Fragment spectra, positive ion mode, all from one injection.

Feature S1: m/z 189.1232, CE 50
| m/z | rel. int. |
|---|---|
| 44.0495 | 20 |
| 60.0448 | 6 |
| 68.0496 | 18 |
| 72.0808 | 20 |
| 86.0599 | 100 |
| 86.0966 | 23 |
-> Likely formula C8H16N2O3 ([M+H]+, ion C8H17N2O3+). Class: Carboxylic acids and derivatives. RT = 9.2 min.
Assigned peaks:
  86.0966 C5H12N+
  86.0599 C4H8NO+
  72.0808 C4H10N+
  68.0496 C4H6N+
  60.0448 C2H6NO+
  44.0495 C2H6N+

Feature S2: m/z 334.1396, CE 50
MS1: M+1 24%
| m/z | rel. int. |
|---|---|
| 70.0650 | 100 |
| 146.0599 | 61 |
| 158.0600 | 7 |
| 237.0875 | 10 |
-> Likely formula C16H19N3O5 ([M+H]+, ion C16H20N3O5+). RT = 9.2 min.
Assigned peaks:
  237.0875 C11H13N2O4+ (C5H7NO lost)
  158.0600 C10H8NO+
  146.0599 C9H8NO+
  70.0650 C4H8N+
Candidates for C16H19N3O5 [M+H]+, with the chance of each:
  O=C(O)C(CC1(O)C(=O)Nc2ccccc21)NC(=O)C1CCCN1 (in silico), p=0.16
  none of these, p=0.84

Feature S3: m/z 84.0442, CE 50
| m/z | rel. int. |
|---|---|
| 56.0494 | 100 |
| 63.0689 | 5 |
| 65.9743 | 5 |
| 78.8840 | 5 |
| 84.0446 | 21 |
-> The ion is C4H6NO+. May be an in-source fragment. RT = 9.1 min.
Assigned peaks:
  84.0446 precursor
  56.0494 C3H6N+ (CO lost)

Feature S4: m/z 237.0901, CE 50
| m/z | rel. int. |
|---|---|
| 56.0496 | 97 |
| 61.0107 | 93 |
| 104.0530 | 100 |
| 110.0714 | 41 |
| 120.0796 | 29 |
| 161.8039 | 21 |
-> Likely formula C8H16N2O4S ([M+H]+, ion C8H17N2O4S+). Class: Carboxylic acids and derivatives. RT = 9.2 min.
Assigned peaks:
  104.0530 C4H10NS+
  61.0107 C2H5S+
  56.0496 C3H6N+
Candidates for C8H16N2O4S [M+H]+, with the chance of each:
  CSCCC(N)C(=O)NC(CO)C(=O)O, p=0.46
  none of these, p=0.54

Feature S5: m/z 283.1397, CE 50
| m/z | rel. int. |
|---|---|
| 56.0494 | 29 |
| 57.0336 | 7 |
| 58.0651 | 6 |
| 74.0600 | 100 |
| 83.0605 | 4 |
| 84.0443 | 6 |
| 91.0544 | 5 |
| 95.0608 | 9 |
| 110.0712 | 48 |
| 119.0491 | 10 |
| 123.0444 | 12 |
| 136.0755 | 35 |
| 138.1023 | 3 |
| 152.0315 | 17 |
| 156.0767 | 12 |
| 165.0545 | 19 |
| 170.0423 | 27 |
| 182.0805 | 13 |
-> The ion is C12H19N4O4+. Another ion of the same compound would help confirm this. RT = 9.2 min.
Assigned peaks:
  182.0805 C9H12NO3+
  165.0545 C9H9O3+
  156.0767 C6H10N3O2+
  136.0755 C8H10NO+
  123.0444 C7H7O2+
  119.0491 C8H7O+
  110.0712 C5H8N3+
  95.0608 C5H7N2+
  91.0544 C7H7+
  84.0443 C4H6NO+
  74.0600 C3H8NO+
  58.0651 C3H8N+
  57.0336 C3H5O+
  56.0494 C3H6N+

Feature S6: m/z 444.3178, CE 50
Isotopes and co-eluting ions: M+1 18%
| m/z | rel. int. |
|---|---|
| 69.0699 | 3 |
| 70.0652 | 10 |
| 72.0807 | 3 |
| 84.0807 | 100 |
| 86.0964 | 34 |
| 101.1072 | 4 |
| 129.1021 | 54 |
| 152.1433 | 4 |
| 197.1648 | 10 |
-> Likely formula C21H41N5O5 ([M+H]+, ion C21H42N5O5+). RT = 9.4 min.
Assigned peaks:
  197.1648 C11H21N2O+
  129.1021 C6H13N2O+
  101.1072 C5H13N2+
  86.0964 C5H12N+
  84.0807 C5H10N+
  70.0652 C4H8N+

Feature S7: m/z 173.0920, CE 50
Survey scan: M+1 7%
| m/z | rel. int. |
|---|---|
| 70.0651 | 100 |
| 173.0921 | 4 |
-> Likely formula C7H12N2O3 ([M+H]+, ion C7H13N2O3+). Class: Carboxylic acids and derivatives. RT = 9.3 min.
Assigned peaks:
  173.0921 precursor
  70.0651 C4H8N+
Candidates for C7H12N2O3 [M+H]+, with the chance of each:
  H-pro-gly-oh, O=C(O)CNC(=O)C1CCCN1, p=0.24
  Glycyl-L-proline, NCC(=O)N1CCCC1C(=O)O, p=0.16
  none of these, p=0.60

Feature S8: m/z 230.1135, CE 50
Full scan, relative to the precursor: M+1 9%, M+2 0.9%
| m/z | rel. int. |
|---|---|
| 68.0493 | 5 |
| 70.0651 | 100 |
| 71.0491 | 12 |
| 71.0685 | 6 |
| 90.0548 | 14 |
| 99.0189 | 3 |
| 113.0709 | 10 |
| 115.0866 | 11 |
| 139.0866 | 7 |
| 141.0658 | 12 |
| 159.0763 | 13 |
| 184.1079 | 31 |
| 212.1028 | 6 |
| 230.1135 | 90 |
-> The ion is C9H16N3O4+. Class: Carboxylic acids and derivatives. RT = 9.3 min.
Assigned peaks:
  230.1135 precursor
  212.1028 C9H14N3O3+ (H2O lost)
  184.1079 C8H14N3O2+ (CH2O2 lost)
  159.0763 C6H11N2O3+ (C3H5NO lost)
  141.0658 C6H9N2O2+ (C3H7NO2 lost)
  139.0866 C7H11N2O+ (C2H5NO3 lost)
  115.0866 C5H11N2O+
  113.0709 C5H9N2O+
  90.0548 C3H8NO2+
  71.0491 C4H7O+
  70.0651 C4H8N+
  68.0493 C4H6N+

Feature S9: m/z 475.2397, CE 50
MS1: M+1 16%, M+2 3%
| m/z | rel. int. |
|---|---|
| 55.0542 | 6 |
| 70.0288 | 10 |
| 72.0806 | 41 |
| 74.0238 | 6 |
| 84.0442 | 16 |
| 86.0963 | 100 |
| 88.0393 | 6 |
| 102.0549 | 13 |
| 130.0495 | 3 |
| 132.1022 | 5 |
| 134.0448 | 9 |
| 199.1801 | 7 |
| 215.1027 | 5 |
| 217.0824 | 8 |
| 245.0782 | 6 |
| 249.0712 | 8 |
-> The ion is C20H35N4O9+. Class: Polypeptides. RT = 9.2 min.
Assigned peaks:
  249.0712 C8H13N2O7+
  217.0824 C8H13N2O5+
  215.1027 C9H15N2O4+
  199.1801 C11H23N2O+
  134.0448 C4H8NO4+
  132.1022 C6H14NO2+
  102.0549 C4H8NO2+
  88.0393 C3H6NO2+
  86.0963 C5H12N+
  84.0442 C4H6NO+
  74.0238 C2H4NO2+
  72.0806 C4H10N+
  70.0288 C3H4NO+
  55.0542 C4H7+

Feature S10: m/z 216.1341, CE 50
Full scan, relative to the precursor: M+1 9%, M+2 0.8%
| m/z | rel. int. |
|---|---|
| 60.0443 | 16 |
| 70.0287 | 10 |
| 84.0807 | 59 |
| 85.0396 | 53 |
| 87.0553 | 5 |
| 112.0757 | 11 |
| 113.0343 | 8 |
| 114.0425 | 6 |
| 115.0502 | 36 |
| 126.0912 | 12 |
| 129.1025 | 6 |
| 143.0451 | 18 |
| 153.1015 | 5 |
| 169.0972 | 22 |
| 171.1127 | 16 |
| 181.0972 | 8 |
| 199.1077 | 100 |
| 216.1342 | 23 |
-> The ion is C9H18N3O3+. Class: Carboxylic acids and derivatives. RT = 9.4 min.
Assigned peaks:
  216.1342 precursor
  199.1077 C9H15N2O3+ (NH3 lost)
  181.0972 C9H13N2O2+ (H2O + NH3 lost)
  171.1127 C8H15N2O2+ (CH3NO lost)
  169.0972 C8H13N2O2+ (CH5NO lost)
  153.1015 C8H13N2O+ (CH5NO2 lost)
  143.0451 C5H7N2O3+ (C4H11N lost)
  129.1025 C6H13N2O+ (C3H5NO2 lost)
  126.0912 C7H12NO+ (C2H6N2O2 lost)
  115.0502 C4H7N2O2+
  113.0343 C4H5N2O2+
  112.0757 C6H10NO+
  87.0553 C3H7N2O+
  85.0396 C3H5N2O+
  84.0807 C5H10N+
  70.0287 C3H4NO+
  60.0443 C2H6NO+

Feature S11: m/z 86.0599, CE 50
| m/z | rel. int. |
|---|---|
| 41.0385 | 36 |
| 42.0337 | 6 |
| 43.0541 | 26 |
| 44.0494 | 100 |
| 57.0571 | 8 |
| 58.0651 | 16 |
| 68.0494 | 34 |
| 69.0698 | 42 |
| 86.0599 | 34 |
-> Likely formula C4H7NO ([M+H]+, ion C4H8NO+). RT = 9.2 min.
Assigned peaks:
  86.0599 precursor
  68.0494 C4H6N+ (H2O lost)
  58.0651 C3H8N+ (CO lost)
  44.0494 C2H6N+ (C2H2O lost)
  43.0541 C3H7+ (HNCO lost)
  42.0337 C2H4N+ (C2H4O lost)
  41.0385 C3H5+ (CH3NO lost)
Candidates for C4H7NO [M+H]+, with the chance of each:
  pyrrolidin-3-one, O=C1CCNC1, p=0.10
  2-methylazetidin-3-one, CC1NCC1=O, p=0.03
  none of these, p=0.87

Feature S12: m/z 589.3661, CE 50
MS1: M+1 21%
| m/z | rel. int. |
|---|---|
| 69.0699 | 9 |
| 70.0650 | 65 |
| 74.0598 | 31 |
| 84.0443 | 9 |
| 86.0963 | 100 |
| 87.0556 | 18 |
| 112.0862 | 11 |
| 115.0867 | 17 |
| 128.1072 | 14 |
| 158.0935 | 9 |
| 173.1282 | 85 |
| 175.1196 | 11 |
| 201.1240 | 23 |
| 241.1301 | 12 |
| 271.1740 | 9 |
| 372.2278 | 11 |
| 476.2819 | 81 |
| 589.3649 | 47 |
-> Likely formula C25H48N8O8 ([M+H]+, ion C25H49N8O8+). RT = 9.2 min.
Assigned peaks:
  589.3649 precursor
  476.2819 C19H38N7O7+
  241.1301 C10H17N4O3+
  201.1240 C9H17N2O3+
  175.1196 C6H15N4O2+
  173.1282 C8H17N2O2+
  128.1072 C7H14NO+
  115.0867 C5H11N2O+
  112.0862 C5H10N3+
  87.0556 C3H7N2O+
  86.0963 C5H12N+
  84.0443 C4H6NO+
  74.0598 C3H8NO+
  70.0650 C4H8N+
  69.0699 C5H9+

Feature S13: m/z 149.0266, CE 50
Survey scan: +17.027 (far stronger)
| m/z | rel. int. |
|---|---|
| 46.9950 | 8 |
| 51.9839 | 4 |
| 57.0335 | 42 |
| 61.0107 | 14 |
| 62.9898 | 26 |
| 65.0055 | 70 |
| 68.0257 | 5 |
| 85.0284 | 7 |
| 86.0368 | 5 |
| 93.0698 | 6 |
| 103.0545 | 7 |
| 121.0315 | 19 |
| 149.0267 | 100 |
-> The ion is C5H9O3S+. RT = 9.4 min.
Assigned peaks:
  149.0267 precursor
  121.0315 C4H9O2S+ (CO lost)
  85.0284 C4H5O2+ (CH4OS lost)
  65.0055 CH5OS+ (C4H4O2 lost)
  62.9898 CH3OS+ (C4H6O2 lost)
  61.0107 C2H5S+ (C3H4O3 lost)
  57.0335 C3H5O+ (C2H4O2S lost)
  46.9950 CH3S+

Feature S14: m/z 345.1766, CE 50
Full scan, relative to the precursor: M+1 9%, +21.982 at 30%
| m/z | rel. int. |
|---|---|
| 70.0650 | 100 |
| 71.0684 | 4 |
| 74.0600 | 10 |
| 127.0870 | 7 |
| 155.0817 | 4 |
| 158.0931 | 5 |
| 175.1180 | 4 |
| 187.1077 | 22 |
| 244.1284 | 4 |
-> Likely formula C14H24N4O6 ([M+H]+, ion C14H25N4O6+). Class: Polypeptides. RT = 9.2 min.
Assigned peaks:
  187.1077 C8H15N2O3+
  158.0931 C6H12N3O2+
  127.0870 C6H11N2O+
  74.0600 C3H8NO+
  70.0650 C4H8N+
Candidates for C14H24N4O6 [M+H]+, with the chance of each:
  CC(NC(=O)C1CCCN1C(=O)CNC(=O)C(N)C(C)O)C(=O)O (in silico), p=0.18
  none of these, p=0.82

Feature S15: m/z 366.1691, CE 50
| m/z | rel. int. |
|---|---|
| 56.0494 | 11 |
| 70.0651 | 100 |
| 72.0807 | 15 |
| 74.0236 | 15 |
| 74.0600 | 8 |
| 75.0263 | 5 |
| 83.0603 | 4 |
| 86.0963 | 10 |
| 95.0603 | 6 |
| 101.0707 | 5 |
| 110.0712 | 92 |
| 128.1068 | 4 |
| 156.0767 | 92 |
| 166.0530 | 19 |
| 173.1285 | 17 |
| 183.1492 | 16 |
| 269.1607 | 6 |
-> Likely formula C14H27N3O6S ([M+H]+, ion C14H28N3O6S+). RT = 9.3 min.
Assigned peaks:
  183.1492 C10H19N2O+
  173.1285 C8H17N2O2+
  166.0530 C5H12NO3S+
  156.0767 C6H10N3O2+
  110.0712 C5H8N3+
  101.0707 C4H9N2O+
  95.0603 C5H7N2+
  86.0963 C5H12N+
  83.0603 C4H7N2+
  74.0600 C3H8NO+
  74.0236 C2H4NO2+
  72.0807 C4H10N+
  70.0651 C4H8N+
  56.0494 C3H6N+
Candidates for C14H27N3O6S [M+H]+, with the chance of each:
  CC(C)C(NC(=O)C(N)C(C)O)C(=O)NC(CCS(C)=O)C(=O)O (in silico), p=0.18
  none of these, p=0.82

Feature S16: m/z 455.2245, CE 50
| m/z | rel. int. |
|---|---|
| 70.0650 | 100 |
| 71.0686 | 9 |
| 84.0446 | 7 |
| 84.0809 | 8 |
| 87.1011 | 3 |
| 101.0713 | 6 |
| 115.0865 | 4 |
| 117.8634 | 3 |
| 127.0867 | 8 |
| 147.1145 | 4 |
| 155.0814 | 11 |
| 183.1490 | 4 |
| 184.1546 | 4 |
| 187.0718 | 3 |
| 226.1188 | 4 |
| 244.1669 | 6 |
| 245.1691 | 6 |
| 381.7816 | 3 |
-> Likely formula C19H30N6O7 ([M+H]+, ion C19H31N6O7+). Class: Polypeptides. RT = 9.3 min.
Assigned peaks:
  183.1490 C10H19N2O+
  155.0814 C7H11N2O2+
  127.0867 C6H11N2O+
  115.0865 C5H11N2O+
  101.0713 C4H9N2O+
  84.0809 C5H10N+
  84.0446 C4H6NO+
  70.0650 C4H8N+
Candidates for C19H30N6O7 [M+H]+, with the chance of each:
  NC(=O)CCC(NC(=O)C1CCCN1C(=O)CNC(=O)C1CCCN1)C(=O)NCC(=O)O, p=0.12
  NCC(=O)N1CCCC1C(=O)N1CCCC1C(=O)NC(CCC(N)=O)C(=O)NCC(=O)O (in silico), p=0.09
  none of these, p=0.79

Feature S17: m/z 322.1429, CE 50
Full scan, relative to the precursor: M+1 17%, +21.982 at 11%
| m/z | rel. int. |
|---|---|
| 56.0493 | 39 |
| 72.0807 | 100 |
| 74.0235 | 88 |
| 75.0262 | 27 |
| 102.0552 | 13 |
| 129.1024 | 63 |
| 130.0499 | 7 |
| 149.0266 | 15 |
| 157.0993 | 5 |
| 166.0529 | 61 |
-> Likely formula C12H23N3O5S ([M+H]+, ion C12H24N3O5S+). Class: Polypeptides. RT = 9.2 min.
Assigned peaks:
  166.0529 C5H12NO3S+
  149.0266 C5H9O3S+
  130.0499 C5H8NO3+
  129.1024 C6H13N2O+
  102.0552 C4H8NO2+
  74.0235 C2H4NO2+
  72.0807 C4H10N+
  56.0493 C3H6N+
Candidates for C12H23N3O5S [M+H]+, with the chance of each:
  CC(C)C(NC(=O)CN)C(=O)NC(CCS(C)=O)C(=O)O (in silico), p=0.11
  CC(C)C(N)C(=O)NCC(=O)NC(CCS(C)=O)C(=O)O (in silico), p=0.03
  none of these, p=0.86

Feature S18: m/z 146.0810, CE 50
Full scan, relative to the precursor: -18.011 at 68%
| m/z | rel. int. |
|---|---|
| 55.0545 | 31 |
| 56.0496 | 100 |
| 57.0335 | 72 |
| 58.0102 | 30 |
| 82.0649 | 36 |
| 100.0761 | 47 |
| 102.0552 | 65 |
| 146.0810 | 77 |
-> Likely formula C6H11NO3 ([M+H]+, ion C6H12NO3+). RT = 9.2 min.
Assigned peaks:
  146.0810 precursor
  102.0552 C4H8NO2+ (C2H4O lost)
  100.0761 C5H10NO+ (CH2O2 lost)
  82.0649 C5H8N+ (CH2O2 + H2O lost)
  57.0335 C3H5O+ (C3H7NO2 lost)
  56.0496 C3H6N+ (C3H6O3 lost)
  55.0545 C4H7+ (C2H5NO3 lost)

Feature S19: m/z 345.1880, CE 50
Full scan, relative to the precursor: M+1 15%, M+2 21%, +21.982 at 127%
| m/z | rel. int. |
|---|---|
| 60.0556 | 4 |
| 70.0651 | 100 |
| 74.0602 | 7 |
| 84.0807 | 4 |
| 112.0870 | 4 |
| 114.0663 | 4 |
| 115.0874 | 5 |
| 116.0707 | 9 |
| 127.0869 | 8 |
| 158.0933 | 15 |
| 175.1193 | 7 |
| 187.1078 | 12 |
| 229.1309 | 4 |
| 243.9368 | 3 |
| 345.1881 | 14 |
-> Likely formula C13H24N6O5 ([M+H]+, ion C13H25N6O5+). RT = 9.3 min.
Assigned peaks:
  345.1881 precursor
  187.1078 C8H15N2O3+
  175.1193 C6H15N4O2+
  158.0933 C6H12N3O2+
  127.0869 C6H11N2O+
  116.0707 C5H10NO2+
  115.0874 C5H11N2O+
  114.0663 C4H8N3O+
  112.0870 C5H10N3+
  74.0602 C3H8NO+
  70.0651 C4H8N+

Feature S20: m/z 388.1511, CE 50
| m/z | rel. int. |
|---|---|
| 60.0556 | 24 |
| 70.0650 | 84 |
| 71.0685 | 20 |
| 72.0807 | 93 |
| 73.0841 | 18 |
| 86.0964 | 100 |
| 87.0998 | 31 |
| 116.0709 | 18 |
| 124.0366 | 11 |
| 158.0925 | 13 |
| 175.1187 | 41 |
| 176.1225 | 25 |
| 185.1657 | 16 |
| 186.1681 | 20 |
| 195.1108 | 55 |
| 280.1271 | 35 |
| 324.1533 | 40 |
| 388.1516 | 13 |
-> Likely formula C14H27N3O6S ([M+Na]+, ion C14H27N3NaO6S+). RT = 9.4 min.
Assigned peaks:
  388.1516 precursor
  324.1533 C13H23N3NaO5+ (CH4OS lost)
  280.1271 C11H19N3NaO4+
  195.1108 C8H16N2NaO2+
  185.1657 C10H21N2O+
  158.0925 C6H12N3O2+
  124.0366 C4H7NNaO2+
  116.0709 C5H10NO2+
  86.0964 C5H12N+
  72.0807 C4H10N+
  70.0650 C4H8N+

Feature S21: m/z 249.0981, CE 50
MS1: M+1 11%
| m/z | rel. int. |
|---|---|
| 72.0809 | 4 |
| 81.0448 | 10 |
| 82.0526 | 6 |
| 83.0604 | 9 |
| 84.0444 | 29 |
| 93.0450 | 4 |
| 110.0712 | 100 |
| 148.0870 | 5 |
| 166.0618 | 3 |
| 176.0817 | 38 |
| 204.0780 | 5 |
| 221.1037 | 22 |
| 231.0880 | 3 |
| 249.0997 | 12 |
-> The ion is C11H13N4O3+. Class: Carboxylic acids and derivatives. May be an in-source fragment. RT = 9.4 min.
Assigned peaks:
  249.0997 precursor
  221.1037 C10H13N4O2+ (CO lost)
  176.0817 C9H10N3O+ (C2H3NO2 lost)
  148.0870 C8H10N3+
  110.0712 C5H8N3+
  93.0450 C5H5N2+
  84.0444 C4H6NO+
  83.0604 C4H7N2+
  81.0448 C4H5N2+

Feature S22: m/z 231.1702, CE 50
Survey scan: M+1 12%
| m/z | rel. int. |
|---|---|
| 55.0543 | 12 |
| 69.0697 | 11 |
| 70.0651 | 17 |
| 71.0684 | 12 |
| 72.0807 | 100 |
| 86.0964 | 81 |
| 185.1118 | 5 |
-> Likely formula C11H22N2O3 ([M+H]+, ion C11H23N2O3+). Class: Carboxylic acids and derivatives. RT = 9.3 min.
Assigned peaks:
  86.0964 C5H12N+
  72.0807 C4H10N+
  70.0651 C4H8N+
  69.0697 C5H9+
  55.0543 C4H7+

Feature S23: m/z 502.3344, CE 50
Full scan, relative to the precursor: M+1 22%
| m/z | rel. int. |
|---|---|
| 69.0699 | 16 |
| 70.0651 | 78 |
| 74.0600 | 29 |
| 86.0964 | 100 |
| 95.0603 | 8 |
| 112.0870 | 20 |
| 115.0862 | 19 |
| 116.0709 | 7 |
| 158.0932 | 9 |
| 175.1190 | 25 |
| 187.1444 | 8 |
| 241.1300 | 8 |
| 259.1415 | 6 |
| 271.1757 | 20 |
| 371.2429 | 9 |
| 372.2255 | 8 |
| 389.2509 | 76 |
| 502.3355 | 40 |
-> Likely formula C22H43N7O6 ([M+H]+, ion C22H44N7O6+). RT = 9.3 min.
Assigned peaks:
  502.3355 precursor
  389.2509 C16H33N6O5+
  271.1757 C12H23N4O3+
  241.1300 C10H17N4O3+
  187.1444 C9H19N2O2+
  175.1190 C6H15N4O2+
  158.0932 C6H12N3O2+
  116.0709 C5H10NO2+
  115.0862 C5H11N2O+
  112.0870 C5H10N3+
  95.0603 C5H7N2+
  86.0964 C5H12N+
  74.0600 C3H8NO+
  70.0651 C4H8N+
  69.0699 C5H9+

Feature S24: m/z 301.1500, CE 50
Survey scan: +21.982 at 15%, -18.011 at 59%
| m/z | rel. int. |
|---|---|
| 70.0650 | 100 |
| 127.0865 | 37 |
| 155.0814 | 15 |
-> Likely formula C12H20N4O5 ([M+H]+, ion C12H21N4O5+). Class: Polypeptides. RT = 9.1 min.
Assigned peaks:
  155.0814 C7H11N2O2+
  127.0865 C6H11N2O+
  70.0650 C4H8N+
Candidates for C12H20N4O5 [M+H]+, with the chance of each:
  CC(NC(=O)C1CCCN1C(=O)CN)C(=O)NCC(=O)O (in silico), p=0.14
  none of these, p=0.86

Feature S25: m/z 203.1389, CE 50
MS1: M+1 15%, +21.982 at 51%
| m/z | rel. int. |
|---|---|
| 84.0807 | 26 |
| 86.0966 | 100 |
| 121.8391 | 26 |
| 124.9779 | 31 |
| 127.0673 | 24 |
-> The ion is C9H19N2O3+. Class: Carboxylic acids and derivatives. RT = 9.4 min.
Assigned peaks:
  86.0966 C5H12N+
  84.0807 C5H10N+
Candidates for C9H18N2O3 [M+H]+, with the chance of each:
  Leu-ala, CC(C)CC(N)C(=O)NC(C)C(=O)O, p=0.15
  Ala-Ile, CCC(C)C(NC(=O)C(C)N)C(=O)O, p=0.05
  Ala-Leu, CC(C)CC(NC(=O)C(C)N)C(=O)O, p=0.04
  none of these, p=0.76

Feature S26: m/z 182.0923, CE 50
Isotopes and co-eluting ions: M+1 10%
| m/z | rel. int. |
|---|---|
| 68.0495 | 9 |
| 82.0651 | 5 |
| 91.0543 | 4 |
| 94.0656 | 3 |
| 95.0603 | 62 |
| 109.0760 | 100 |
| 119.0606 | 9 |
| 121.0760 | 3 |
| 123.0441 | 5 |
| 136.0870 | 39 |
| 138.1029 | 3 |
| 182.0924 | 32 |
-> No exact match. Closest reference: histidine, NC(Cc1cnc[nH]1)C(=O)O ([M+H]+ 156.0768), shifted by +26.0157 (+C2H2). Ion C8H12N3O2+, neutral C8H11N3O2. Probably C2H2 more (two carbons and a double bond); the site is not known. Treat the relationship as a lead only. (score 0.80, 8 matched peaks). RT = 9.3 min.
Assigned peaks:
  182.0924 precursor
  136.0870 C7H10N3+ (CH2O2 lost)
  121.0760 C7H9N2+ (CH3NO2 lost)
  119.0606 C7H7N2+ (CH5NO2 lost)
  109.0760 C6H9N2+ (C2H3NO2 lost)
  95.0603 C5H7N2+ (C3H5NO2 lost)
  94.0656 C6H8N+ (C2H4N2O2 lost)
  82.0651 C5H8N+
  68.0495 C4H6N+

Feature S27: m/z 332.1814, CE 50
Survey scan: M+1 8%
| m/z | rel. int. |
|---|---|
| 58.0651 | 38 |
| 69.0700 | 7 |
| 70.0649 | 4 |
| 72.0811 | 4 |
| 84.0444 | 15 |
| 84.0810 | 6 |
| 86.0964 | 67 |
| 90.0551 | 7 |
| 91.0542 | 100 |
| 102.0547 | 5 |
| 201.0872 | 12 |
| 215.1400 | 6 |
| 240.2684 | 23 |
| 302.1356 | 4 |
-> Likely formula C14H25N3O6 ([M+H]+, ion C14H26N3O6+). RT = 9.4 min.
Assigned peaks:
  201.0872 C8H13N2O4+
  102.0547 C4H8NO2+
  91.0542 C7H7+
  90.0551 C3H8NO2+
  86.0964 C5H12N+
  84.0810 C5H10N+
  84.0444 C4H6NO+
  69.0700 C5H9+
  58.0651 C3H8N+
Candidates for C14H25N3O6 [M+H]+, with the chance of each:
  Ile-Ala-Glu, CCC(C)C(N)C(=O)NC(C)C(=O)NC(CCC(=O)O)C(=O)O, p=0.27
  Ala-Ile-Glu, CCC(C)C(NC(=O)C(C)N)C(=O)NC(CCC(=O)O)C(=O)O, p=0.13
  none of these, p=0.60

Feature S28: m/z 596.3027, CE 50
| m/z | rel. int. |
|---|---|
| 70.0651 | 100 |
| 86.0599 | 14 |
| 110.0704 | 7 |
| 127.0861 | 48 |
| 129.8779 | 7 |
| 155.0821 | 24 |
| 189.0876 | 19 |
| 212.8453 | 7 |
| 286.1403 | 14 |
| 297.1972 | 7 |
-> The ion is C26H42N7O9+. Class: Polypeptides. RT = 9.2 min.
Assigned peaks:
  155.0821 C7H11N2O2+
  127.0861 C6H11N2O+
  110.0704 C5H8N3+
  86.0599 C4H8NO+
  70.0651 C4H8N+

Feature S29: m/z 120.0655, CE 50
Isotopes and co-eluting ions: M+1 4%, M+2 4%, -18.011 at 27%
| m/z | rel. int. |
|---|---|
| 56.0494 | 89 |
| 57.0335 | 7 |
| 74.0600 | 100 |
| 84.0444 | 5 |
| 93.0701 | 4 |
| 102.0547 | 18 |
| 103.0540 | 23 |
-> Likely formula C4H9NO3 ([M+H]+, ion C4H10NO3+). Class: Carboxylic acids and derivatives. RT = 9.1 min.
Assigned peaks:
  102.0547 C4H8NO2+ (H2O lost)
  84.0444 C4H6NO+ (2 H2O lost)
  74.0600 C3H8NO+ (CH2O2 lost)
  57.0335 C3H5O+ (CH5NO2 lost)
  56.0494 C3H6N+ (CH2O2 + H2O lost)
Candidates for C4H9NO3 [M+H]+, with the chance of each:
  threonine, CC(O)C(N)C(=O)O, p=0.16
  none of these, p=0.84

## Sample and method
MS platform: Thermo Orbitrap Exploris 240
Run details: run type: pooled QC; material: Bacterial cells
Dataset: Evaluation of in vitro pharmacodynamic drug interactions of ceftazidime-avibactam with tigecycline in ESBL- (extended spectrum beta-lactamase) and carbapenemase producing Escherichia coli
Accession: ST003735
